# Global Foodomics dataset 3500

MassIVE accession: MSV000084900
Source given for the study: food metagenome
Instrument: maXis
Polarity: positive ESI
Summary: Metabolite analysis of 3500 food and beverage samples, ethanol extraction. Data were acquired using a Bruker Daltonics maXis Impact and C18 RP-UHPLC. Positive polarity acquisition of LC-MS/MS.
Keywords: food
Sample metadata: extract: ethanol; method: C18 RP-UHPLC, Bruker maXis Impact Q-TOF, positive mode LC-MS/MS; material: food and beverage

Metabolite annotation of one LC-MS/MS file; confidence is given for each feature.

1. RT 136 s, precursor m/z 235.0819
139.0026 100
111.0083 48 C5H3O3+ (loss of C4H12O4)
157.0133 11 C6H5O5+ (loss of C3H10O2)
143.0332 10 C6H7O4+ (loss of C3H8O3)
157.0503 10 C7H9O4+ (loss of C2H6O3)
101.0243 9 C4H5O3+ (loss of C5H10O4)
68.9977 7 C3HO2+ (loss of C6H14O5)
133.0496 7 C5H9O4+ (loss of C4H6O3)
140.0046 7
129.0170 6
119.0336 6 C4H7O4+ (loss of C5H8O3)
125.0233 5 C6H5O3+ (loss of C3H10O4)
171.0287 3
115.0383 3
Annotation: Likely formula C9H14O7 ([M+H]+, ion C9H15O7+). Confidence 1.00.
Chance of each structure for C9H14O7 [M+H]+: 3-ethoxycarbonyl-3-hydroxy-5-methoxy-5-oxopentanoic acid, CCOC(=O)C(O)(CC(=O)O)CC(=O)OC: 0.14; 5-ethoxy-3-hydroxy-3-methoxycarbonyl-5-oxopentanoic acid, CCOC(=O)CC(O)(CC(=O)O)C(=O)OC (in silico): 0.04; CCOC(=O)CC(O)(CC(=O)OC)C(=O)O (in silico): 0.03; not listed: 0.79

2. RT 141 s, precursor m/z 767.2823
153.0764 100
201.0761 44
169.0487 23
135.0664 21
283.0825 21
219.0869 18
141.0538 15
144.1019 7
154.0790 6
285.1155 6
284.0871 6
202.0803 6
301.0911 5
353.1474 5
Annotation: Unassigned.

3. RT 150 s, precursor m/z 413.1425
136.0618 100 C5H6N5+ protonated adenine
162.0411 85 C6H4N5O+
281.0987 37
137.0617 8
163.0442 7
127.0395 5
120.0666 5 C4H10NO3+
119.0360 3 C5H3N4+
282.1003 3
163.0684 2
Annotation: [M+H]+, C15H20N6O8, CC(O)C(NC(=O)Nc1ncnc2c1ncn2C1OC(CO)C(O)C1O)C(=O)O, N6-Threonylcarbamoyladenosine [level 2]. Belongs to Nucleosides, nucleotides, and analogues > Purine nucleosides.

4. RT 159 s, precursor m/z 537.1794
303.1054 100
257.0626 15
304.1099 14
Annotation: Unassigned.

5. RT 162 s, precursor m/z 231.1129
158.0967 100 C11H12N+ (loss of C2H3NO2)
143.0734 44 C10H9N+•
168.0802 29 C12H10N+ (loss of CH5NO2)
130.0652 16 C9H8N+ indolylmethyl (quinolinium)
156.0822 11
157.0855 10
144.0800 10 C10H10N+ (loss of C3H5NO2)
154.0660 9 C11H8N+ (loss of C2H7NO2)
159.0995 8
146.0592 7 C9H8NO+ (loss of C4H7NO)
169.0863 6
167.0695 5
111.0059 5
157.0482 4
Annotation: Putatively Tetrahydroharman-3-carboxylic acid (C13H14N2O2, [M+H]+): CC1NC(C(=O)O)Cc2c1[nH]c1ccccc21. (Alkaloids and derivatives > Harmala alkaloids)

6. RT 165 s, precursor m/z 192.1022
192.1018 100 C11H14NO2+ precursor
150.0913 55 C9H12NO+ (loss of C2H2O)
134.0600 33 C8H8NO+ (loss of C3H6O)
108.0805 20 C7H10N+ (loss of C4H4O2)
149.0844 17 C9H11NO+•
107.0723 12 C7H9N+•
106.0655 10 C7H8N+ (loss of C4H6O2)
132.0815 4 C9H10N+ (loss of C2H4O2)
174.0930 3
105.0711 3
107.0469 3
181.0755 3
133.0649 3 C9H9O+ (loss of C2H5NO)
148.0711 3
Annotation: Ion formula C11H14NO2+; adduct and structure open. Confidence 1.00.

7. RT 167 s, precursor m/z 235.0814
143.0340 100 C6H7O4+ (loss of C3H8O3)
101.0238 66 C4H5O3+ (loss of C5H10O4)
157.0499 62 C7H9O4+ (loss of C2H6O3)
139.0031 46
119.0342 41 C4H7O4+ (loss of C5H8O3)
133.0491 39 C5H9O4+ (loss of C4H6O3)
129.0188 36 C5H5O4+ (loss of C4H10O3)
111.0082 33 C5H3O3+ (loss of C4H12O4)
115.0386 22 C5H7O3+ (loss of C4H8O4)
125.0240 16 C6H5O3+ (loss of C3H10O4)
68.9974 12 C3HO2+ (loss of C6H14O5)
153.0208 7
105.0185 6 C3H5O4+ (loss of C6H10O3)
157.0164 3
Annotation: Likely formula C9H14O7 ([M+H]+, ion C9H15O7+). Confidence 1.00.
Chance of each structure for C9H14O7 [M+H]+: Trimethyl citrate, COC(=O)CC(O)(CC(=O)OC)C(=O)OC: 0.08; 3-ethoxycarbonyl-3-hydroxy-5-methoxy-5-oxopentanoic acid, CCOC(=O)C(O)(CC(=O)O)CC(=O)OC: 0.06; not listed: 0.86

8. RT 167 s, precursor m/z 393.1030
127.0392 100 C6H7O3+
109.0285 30 C6H5O2+
145.0490 21 C6H9O4+
99.0449 18 C5H7O2+
103.0389 13 C4H7O3+
97.0282 11 C5H5O2+
85.0276 9 C4H5O2+
129.0206 8
231.0503 7 C9H11O7+ (loss of C6H10O5)
81.0355 7
128.0429 6
147.0298 5 C5H7O5+
213.0386 5 C9H9O6+ (loss of C6H12O6)
169.0505 4
Annotation: Ion formula C15H21O12+; adduct and structure open. Confidence 0.98.

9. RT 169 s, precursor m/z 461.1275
461.1265 100 C17H26NaO13+ precursor
417.1377 74 C16H26NaO11+ (loss of CO2)
355.1360 31 C15H24NaO8+ (loss of C2H2O5)
357.1144 16 C14H22NaO9+ (loss of C3H4O4)
375.1258 16 C14H24NaO10+ (loss of C3H2O3)
399.1256 15 C16H24NaO10+ (loss of CH2O3)
418.1382 15
257.0649 15 C11H13O7+
185.0429 13 C6H10NaO5+
273.0951 12 C10H18NaO7+ (loss of C7H8O6)
127.0387 7 C6H7O3+
167.0342 5 C8H7O4+
356.1378 5
255.0831 4 C10H16NaO6+
Annotation: Likely formula C17H26O13 ([M+Na]+, ion C17H26NaO13+). Confidence 0.96.

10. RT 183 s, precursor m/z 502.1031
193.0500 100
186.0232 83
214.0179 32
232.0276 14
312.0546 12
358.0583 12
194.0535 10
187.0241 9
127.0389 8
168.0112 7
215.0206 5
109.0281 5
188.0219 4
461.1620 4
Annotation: Unassigned.

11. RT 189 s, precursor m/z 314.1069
161.0603 100 C10H9O2+ (loss of C4H11NO3S)
133.0656 58 C9H9O+ (loss of C5H11NO4S)
193.0866 26 C11H13O3+ (loss of C3H7NO2S)
149.0605 18 C9H9O2+ (loss of C5H11NO3S)
105.0697 15 C8H9+
105.0341 11 C7H5O+
162.0648 8
151.0391 8 C8H7O3+ (loss of C6H13NO2S)
115.0543 6 C9H7+ (loss of C5H13NO5S)
143.0605 6
134.0688 3
131.0502 3
118.0428 3
220.1337 2
Annotation: Ion formula C14H20NO5S+; adduct and structure open. Confidence 0.99.

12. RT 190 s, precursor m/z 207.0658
147.0444 100 C9H7O2+ (loss of C2H4O2)
149.0239 95 C8H5O3+ (loss of C3H6O)
119.0492 86 C8H7O+ (loss of C3H4O3)
91.0549 68 C7H7+ (loss of C4H4O4)
118.0422 47 C8H6O+•
192.0414 42 C10H8O4+•
132.0213 38
135.0447 28 C8H7O2+ (loss of C3H4O2)
164.0461 27 C9H8O3+•
179.0700 23 C10H11O3+ (loss of CO)
121.0276 22 C7H5O2+ (loss of C4H6O2)
177.0196 22
134.0364 22 C8H6O2+•
136.0527 19 C8H8O2+•
Annotation: Ion formula C11H11O4+; adduct and structure open. Class: Cinnamic acids and derivatives. Confidence 1.00.
